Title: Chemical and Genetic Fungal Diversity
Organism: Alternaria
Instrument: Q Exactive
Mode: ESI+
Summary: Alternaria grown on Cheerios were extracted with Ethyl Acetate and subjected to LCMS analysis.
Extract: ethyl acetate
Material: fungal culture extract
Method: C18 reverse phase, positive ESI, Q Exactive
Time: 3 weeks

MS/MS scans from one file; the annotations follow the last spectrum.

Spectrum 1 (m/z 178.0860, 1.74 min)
- (58.066,17) = C3H8N+
- (91.054,9) = C7H7+
- (119.049,46) = C8H7O+
- (132.044,13) = C8H6NO+
- (132.081,31) = C9H10N+
- (133.065,14) = C9H9O+
- (150.091,11) = C9H12NO+
- (160.075,100) = C10H10NO+
- (161.059,14) = C10H9O2+
- (178.086,43) = C10H12NO2+ (precursor)
Spectrum 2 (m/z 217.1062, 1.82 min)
- (93.070,41) = C7H9+
- (135.080,86) = C9H11O+
- (139.039,56) = C7H7O3+
- (153.091,100) = C9H13O2+
- (176.972,69)
- (181.086,39) = C10H13O3+
- (185.044,51)
- (194.943,54)
- (194.982,35)
- (217.104,36)
Spectrum 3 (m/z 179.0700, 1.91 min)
- (56.965,34)
- (94.065,41)
- (95.049,92) = C6H7O+
- (105.070,47) = C8H9+
- (119.049,54) = C8H7O+
- (121.065,33) = C8H9O+
- (133.065,53) = C9H9O+
- (137.060,32) = C8H9O2+
- (161.059,100) = C10H9O2+
- (179.070,84) = C10H11O3+ (precursor)
Spectrum 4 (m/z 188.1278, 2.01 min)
- (57.070,13) = C4H9+
- (86.060,20)
- (107.085,13) = C8H11+
- (109.065,26) = C7H9O+
- (109.101,13) = C8H13+
- (111.044,100) = C6H7O2+
- (125.096,30) = C8H13O+
- (127.075,96) = C7H11O2+
- (153.091,22) = C9H13O2+
- (171.101,38) = C9H15O3+
Spectrum 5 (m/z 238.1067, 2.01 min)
- (95.049,18) = C6H7O+
- (121.028,17) = C7H5O2+
- (134.060,23) = C8H8NO+
- (135.044,21) = C8H7O2+
- (152.070,15) = C8H10NO2+
- (161.059,15) = C10H9O2+
- (198.112,100)
- (219.065,44)
- (221.080,15) = C12H13O4+
- (238.108,36) = C12H16NO4+ (precursor)

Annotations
1 (178.0860): Composition C10H12NO2+; not identified further.
Structure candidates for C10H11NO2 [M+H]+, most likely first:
- 5-Hydroxytryptophol, OCCc1c[nH]c2ccc(O)cc12, p=11%
- 2-(1H-indol-3-yl)ethane-1,1-diol, OC(O)Cc1c[nH]c2ccccc12, p=4%
- none of these, p=85%
2 (217.1062): Likely formula C10H16O5 ([M+H]+, ion C10H17O5+).
3 (179.0700): Composition C10H11O3+; not identified further.
4 (188.1278): Likely formula C9H14O3 ([M+NH4]+, ion C9H18NO3+).
5 (238.1067): Composition C12H16NO4+; not identified further.
